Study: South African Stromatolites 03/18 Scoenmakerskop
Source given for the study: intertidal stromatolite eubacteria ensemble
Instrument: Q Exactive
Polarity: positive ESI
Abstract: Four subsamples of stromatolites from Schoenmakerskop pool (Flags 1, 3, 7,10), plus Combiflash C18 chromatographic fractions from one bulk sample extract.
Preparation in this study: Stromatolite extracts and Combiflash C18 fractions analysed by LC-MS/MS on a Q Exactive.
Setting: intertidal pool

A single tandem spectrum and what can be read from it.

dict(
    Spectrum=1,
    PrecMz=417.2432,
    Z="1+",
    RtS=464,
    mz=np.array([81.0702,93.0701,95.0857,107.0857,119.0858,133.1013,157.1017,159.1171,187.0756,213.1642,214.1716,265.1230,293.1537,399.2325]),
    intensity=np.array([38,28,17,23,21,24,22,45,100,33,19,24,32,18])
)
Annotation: Level 4: C28H33O3+.
Fragment ions: 399.2325 C28H31O2+ (loss of H2O); 293.1537 C20H21O2+; 265.1230 C18H17O2+; 214.1716 C16H22+•; 213.1642 C16H21+; 187.0756 C12H11O2+; 159.1171 C12H15+; 157.1017 C12H13+; 133.1013 C10H13+; 119.0858 C9H11+; 107.0857 C8H11+; 95.0857 C7H11+; 93.0701 C7H9+; 81.0702 C6H9+
